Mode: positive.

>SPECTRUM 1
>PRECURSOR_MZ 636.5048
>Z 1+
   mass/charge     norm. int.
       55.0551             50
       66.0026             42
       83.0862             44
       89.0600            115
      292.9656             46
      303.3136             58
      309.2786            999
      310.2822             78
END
Likely formula C34H66O9 ([M+NH4]+, ion C34H70NO9+). Estimated probability 0.93. tR 376 s.
Assigned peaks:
m/z 309.2786 C20H37O2+
m/z 83.0862 C6H11+
m/z 55.0551 C4H7+
Possible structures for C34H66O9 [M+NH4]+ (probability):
0.20 CCCCCCCCC=CCCCCCCCC(=O)OCCOCCOCCOCCOCCOCCOCCOCC (in silico)
0.80 other

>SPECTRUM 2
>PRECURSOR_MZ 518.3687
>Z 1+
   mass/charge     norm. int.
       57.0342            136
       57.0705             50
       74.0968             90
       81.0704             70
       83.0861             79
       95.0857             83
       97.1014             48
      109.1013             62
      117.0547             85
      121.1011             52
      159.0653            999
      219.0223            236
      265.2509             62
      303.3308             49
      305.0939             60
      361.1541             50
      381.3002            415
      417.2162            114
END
Likely formula C27H48O8 ([M+NH4]+, ion C27H52NO8+). Estimated probability 0.95. tR 379 s.
Assigned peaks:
m/z 381.3002 C23H41O4+ loss of C4H11NO4
m/z 159.0653 C7H11O4+
m/z 121.1011 C9H13+
m/z 117.0547 C5H9O3+
m/z 109.1013 C8H13+
m/z 97.1014 C7H13+
m/z 95.0857 C7H11+
m/z 83.0861 C6H11+
m/z 81.0704 C6H9+
m/z 57.0705 C4H9+
m/z 57.0342 C3H5O+
Possible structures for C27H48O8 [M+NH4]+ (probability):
0.45 2,3-diacetyloxypropyl 12-acetyloxyoctadecanoate, CCCCCCC(CCCCCCCCCCC(=O)OCC(COC(C)=O)OC(C)=O)OC(C)=O
0.07 1,3-diacetyloxypropan-2-yl 12-acetyloxyoctadecanoate, CCCCCCC(CCCCCCCCCCC(=O)OC(COC(C)=O)COC(C)=O)OC(C)=O
0.06 CCCCCCCC(CCCCCCCCCC(=O)OCC(COC(C)=O)OC(C)=O)OC(C)=O
0.04 2,3-diacetyloxypropyl 9-acetyloxyoctadecanoate, CCCCCCCCCC(CCCCCCCC(=O)OCC(COC(C)=O)OC(C)=O)OC(C)=O
0.03 1,3-diacetyloxypropan-2-yl 10-acetyloxyoctadecanoate, CCCCCCCCC(CCCCCCCCC(=O)OC(COC(C)=O)COC(C)=O)OC(C)=O
0.35 other

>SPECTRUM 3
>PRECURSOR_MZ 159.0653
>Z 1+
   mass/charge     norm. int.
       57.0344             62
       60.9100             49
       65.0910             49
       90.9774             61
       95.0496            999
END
Ion formula C7H11O4+; adduct and structure open. Estimated probability 1.00. tR 380 s.
Assigned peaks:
m/z 95.0496 C6H7O+ loss of CH2O2 + H2O
m/z 57.0344 C3H5O+ loss of C4H6O3
Possible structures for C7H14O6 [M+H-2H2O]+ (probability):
0.27 Quebrachitol, COC1C(O)C(O)C(O)C(O)C1O
0.73 other

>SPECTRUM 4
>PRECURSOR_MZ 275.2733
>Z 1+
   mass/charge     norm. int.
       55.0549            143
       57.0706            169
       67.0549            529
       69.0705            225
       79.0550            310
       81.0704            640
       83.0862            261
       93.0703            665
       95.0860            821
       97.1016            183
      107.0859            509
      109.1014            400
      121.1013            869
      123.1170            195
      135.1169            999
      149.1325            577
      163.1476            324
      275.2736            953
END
Ion formula C20H35+; adduct and structure open. Estimated probability 1.00. tR 380 s.
Assigned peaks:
m/z 275.2736 precursor
m/z 163.1476 C12H19+ loss of C8H16
m/z 149.1325 C11H17+ loss of C9H18
m/z 135.1169 C10H15+ loss of C10H20
m/z 123.1170 C9H15+ loss of C11H20
m/z 121.1013 C9H13+ loss of C11H22
m/z 109.1014 C8H13+ loss of C12H22
m/z 107.0859 C8H11+ loss of C12H24
m/z 97.1016 C7H13+ loss of C13H22
m/z 95.0860 C7H11+ loss of C13H24
m/z 93.0703 C7H9+ loss of C13H26
m/z 83.0862 C6H11+ loss of C14H24
m/z 81.0704 C6H9+ loss of C14H26
m/z 79.0550 C6H7+ loss of C14H28
m/z 69.0705 C5H9+
m/z 67.0549 C5H7+
m/z 57.0706 C4H9+
m/z 55.0549 C4H7+

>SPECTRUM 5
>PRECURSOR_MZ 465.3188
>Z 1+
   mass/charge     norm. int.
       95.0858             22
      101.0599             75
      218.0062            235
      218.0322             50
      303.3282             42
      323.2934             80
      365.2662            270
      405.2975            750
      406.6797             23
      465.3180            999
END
Likely formula C25H46O6 ([M+Na]+, ion C25H46NaO6+). Estimated probability 0.96. tR 383 s.
Assigned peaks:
m/z 465.3180 precursor
m/z 405.2975 C23H42NaO4+ loss of C2H4O2
m/z 365.2662 C20H38NaO4+ loss of C5H8O2
m/z 323.2934 C19H40NaO2+ loss of C6H6O4
m/z 101.0599 C5H9O2+

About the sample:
The study covers: Botrytis cinerea, Bacillus subtilis
MS platform: Q Exactive HF
Study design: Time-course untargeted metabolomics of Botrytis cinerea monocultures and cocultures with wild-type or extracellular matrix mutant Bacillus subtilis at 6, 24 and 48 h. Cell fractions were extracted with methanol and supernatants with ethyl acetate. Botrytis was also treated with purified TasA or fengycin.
Method: C18 LC-MS positive mode, Q Exactive HF, DDA
Dataset: Botrytis-Bacillus - Interaction
Repository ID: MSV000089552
